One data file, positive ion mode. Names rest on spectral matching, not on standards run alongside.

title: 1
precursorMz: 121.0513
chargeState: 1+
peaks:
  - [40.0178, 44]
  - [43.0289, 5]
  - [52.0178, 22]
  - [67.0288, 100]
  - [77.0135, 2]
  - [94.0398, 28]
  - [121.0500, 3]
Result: Neutral formula C5H4N4 ([M+H]+); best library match Purine, SMILES c1ncc2nc[nH]c2n1. Isomers are not excluded. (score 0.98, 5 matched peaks). tR 309 s.

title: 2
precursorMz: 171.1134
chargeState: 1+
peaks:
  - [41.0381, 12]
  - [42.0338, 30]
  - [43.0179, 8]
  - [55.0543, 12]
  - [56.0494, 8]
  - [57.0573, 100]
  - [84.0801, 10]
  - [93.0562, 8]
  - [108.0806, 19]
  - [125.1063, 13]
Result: Ion C8H15N2O2+, likely [M+H]+ of C8H14N2O2; structure open. tR 289 s.

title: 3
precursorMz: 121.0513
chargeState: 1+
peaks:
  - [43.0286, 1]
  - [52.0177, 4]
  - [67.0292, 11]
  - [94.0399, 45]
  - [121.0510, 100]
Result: Purine, C5H4N4, [M+H]+, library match (level 2). SMILES c1ncc2nc[nH]c2n1. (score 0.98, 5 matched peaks). tR 312 s.

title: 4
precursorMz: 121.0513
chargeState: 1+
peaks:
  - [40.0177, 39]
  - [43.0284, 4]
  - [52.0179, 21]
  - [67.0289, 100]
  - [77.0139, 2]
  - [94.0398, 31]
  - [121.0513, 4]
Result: Neutral losses: CHN (hydrogen cyanide) to 94.0398. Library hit: Purine; C5H4N4; [M+H]+; c1ncc2nc[nH]c2n1. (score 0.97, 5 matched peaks). tR 340 s.

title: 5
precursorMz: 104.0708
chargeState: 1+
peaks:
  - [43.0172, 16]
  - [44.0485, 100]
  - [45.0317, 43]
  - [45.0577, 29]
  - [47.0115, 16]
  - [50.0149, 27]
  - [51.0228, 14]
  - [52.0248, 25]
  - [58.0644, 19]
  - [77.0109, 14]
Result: Ion C4H10NO2+, likely [M+H]+ of C4H9NO2; structure open. tR 331 s.

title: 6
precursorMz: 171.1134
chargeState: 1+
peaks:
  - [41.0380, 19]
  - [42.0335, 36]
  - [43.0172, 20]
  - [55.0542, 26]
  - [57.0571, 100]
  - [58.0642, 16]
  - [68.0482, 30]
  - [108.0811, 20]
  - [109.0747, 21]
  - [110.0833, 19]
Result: Ion formula C8H15N2O2+; adduct and structure open. tR 286 s.

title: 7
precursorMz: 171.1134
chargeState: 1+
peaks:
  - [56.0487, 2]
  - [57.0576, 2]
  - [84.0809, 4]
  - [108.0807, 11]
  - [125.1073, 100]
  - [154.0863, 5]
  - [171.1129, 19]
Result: Ion C8H15N2O2+, likely [M+H]+ of C8H14N2O2; structure open. tR 317 s.

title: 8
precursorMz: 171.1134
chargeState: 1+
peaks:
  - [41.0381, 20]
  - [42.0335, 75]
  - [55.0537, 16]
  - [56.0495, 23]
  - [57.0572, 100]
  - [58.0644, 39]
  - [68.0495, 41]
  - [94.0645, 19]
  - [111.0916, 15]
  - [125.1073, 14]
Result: Ion formula C8H15N2O2+; adduct and structure open. tR 324 s.

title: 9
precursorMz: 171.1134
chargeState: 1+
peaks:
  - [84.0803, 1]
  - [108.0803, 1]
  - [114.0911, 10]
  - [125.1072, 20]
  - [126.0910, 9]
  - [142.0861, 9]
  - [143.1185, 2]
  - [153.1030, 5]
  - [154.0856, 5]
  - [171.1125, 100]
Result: Ion formula C8H15N2O2+; adduct and structure open. tR 288 s.

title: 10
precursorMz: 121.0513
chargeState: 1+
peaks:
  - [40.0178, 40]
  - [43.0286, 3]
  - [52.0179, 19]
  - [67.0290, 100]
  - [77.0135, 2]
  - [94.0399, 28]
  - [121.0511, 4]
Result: C5H4N4, seen as [M+H]+. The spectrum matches Purine, c1ncc2nc[nH]c2n1 (MSI level 2). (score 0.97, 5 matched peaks). tR 313 s.

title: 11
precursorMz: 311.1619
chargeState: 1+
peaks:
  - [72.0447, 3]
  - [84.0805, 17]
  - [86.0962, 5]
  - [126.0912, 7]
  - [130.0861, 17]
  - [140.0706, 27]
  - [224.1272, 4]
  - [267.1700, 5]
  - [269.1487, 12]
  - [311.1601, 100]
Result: Ion C15H23N2O5+, likely [M+H]+ of C15H22N2O5; structure open. tR 280 s.
Candidates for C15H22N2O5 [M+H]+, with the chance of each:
- COc1cn(CCCCC(NC(C)=O)C(=O)O)c(C)cc1=O (in silico) (7%)
- CCc1c(O)c(=O)ccn1CCCCC(NC(C)=O)C(=O)O (in silico) (3%)
- something else (90%)

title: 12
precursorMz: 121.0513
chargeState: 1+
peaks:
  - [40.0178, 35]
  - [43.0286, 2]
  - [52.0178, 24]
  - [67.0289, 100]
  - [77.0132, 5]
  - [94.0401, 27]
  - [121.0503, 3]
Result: Neutral formula C5H4N4 ([M+H]+); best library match Purine, SMILES c1ncc2nc[nH]c2n1. A positional isomer or stereoisomer could give the same spectrum. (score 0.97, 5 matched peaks). tR 279 s.

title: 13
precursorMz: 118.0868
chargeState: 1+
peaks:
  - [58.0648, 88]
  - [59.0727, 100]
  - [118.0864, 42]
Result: Ion formula C5H12NO2+; adduct and structure open. Likely class: Carboxylic acids and derivatives. tR 346 s.

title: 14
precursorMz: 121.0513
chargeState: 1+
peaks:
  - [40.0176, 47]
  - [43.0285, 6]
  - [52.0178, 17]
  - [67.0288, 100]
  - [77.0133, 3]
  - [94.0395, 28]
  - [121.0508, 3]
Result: Purine, C5H4N4, [M+H]+, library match (level 2). SMILES c1ncc2nc[nH]c2n1. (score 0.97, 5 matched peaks). tR 283 s.

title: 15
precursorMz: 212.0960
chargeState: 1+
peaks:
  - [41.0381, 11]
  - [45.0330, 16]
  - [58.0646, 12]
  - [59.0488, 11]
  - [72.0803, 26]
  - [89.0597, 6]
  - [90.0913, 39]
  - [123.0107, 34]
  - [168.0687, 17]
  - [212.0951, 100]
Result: Ion formula C7H18NO4S+; adduct and structure open. tR 302 s.

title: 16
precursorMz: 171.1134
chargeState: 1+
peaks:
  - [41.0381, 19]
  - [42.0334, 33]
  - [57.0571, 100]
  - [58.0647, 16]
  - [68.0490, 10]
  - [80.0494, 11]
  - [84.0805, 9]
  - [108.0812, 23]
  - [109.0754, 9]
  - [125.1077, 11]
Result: Fragment formulas: 125.1077 C7H13N2+, 108.0812 C7H10N+, 80.0494 C5H6N+, 58.0647 C3H8N+, 42.0334 C2H4N+, 41.0381 C3H5+. Ion C8H15N2O2+, likely [M+H]+ of C8H14N2O2; structure open. tR 318 s.

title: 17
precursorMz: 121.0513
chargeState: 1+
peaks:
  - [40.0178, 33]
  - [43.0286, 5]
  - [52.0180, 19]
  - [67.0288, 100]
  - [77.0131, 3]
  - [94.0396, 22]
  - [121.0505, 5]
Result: Peaks explained: 94.0396 C4H4N3+, 67.0288 C3H3N2+, 40.0178 C2H2N+. Putatively Purine (C5H4N4, [M+H]+): c1ncc2nc[nH]c2n1. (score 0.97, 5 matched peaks). tR 343 s.

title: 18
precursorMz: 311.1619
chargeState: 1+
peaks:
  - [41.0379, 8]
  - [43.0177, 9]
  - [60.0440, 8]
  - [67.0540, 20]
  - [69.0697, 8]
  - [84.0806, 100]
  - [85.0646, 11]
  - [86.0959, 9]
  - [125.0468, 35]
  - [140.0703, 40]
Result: Ion C15H23N2O5+, likely [M+H]+ of C15H22N2O5; structure open. tR 281 s.
Candidates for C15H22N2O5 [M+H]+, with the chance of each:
- COc1c(C)n(CCCCC(NC(C)=O)C(=O)O)ccc1=O (in silico) (10%)
- COc1cn(CCCCC(NC(C)=O)C(=O)O)c(C)cc1=O (in silico) (3%)
- something else (87%)

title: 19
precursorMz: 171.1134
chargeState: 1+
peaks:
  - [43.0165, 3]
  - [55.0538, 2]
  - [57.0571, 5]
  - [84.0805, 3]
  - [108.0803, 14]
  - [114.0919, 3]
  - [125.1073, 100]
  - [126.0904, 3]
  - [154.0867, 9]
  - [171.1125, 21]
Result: Assigned ions: 125.1073 C7H13N2+, 108.0803 C7H10N+. Ion C8H15N2O2+, likely [M+H]+ of C8H14N2O2; structure open. tR 289 s.

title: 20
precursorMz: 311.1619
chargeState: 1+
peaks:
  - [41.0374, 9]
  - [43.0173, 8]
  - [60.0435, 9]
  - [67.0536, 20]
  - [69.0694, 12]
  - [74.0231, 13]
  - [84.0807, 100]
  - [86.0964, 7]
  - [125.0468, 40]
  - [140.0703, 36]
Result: Ion C15H23N2O5+, likely [M+H]+ of C15H22N2O5; structure open. tR 284 s.
Candidates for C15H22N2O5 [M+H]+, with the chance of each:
- COc1c(C)n(CCCCC(NC(C)=O)C(=O)O)ccc1=O (in silico) (10%)
- COc1cn(CCCCC(NC(C)=O)C(=O)O)c(C)cc1=O (in silico) (3%)
- something else (87%)

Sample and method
Sample origin: Mus musculus
Mass spectrometer: Agilent 6545 series quadrupole
Material: feces
Mouse group: B
Time: day 8
Strain: C57BL/6
Data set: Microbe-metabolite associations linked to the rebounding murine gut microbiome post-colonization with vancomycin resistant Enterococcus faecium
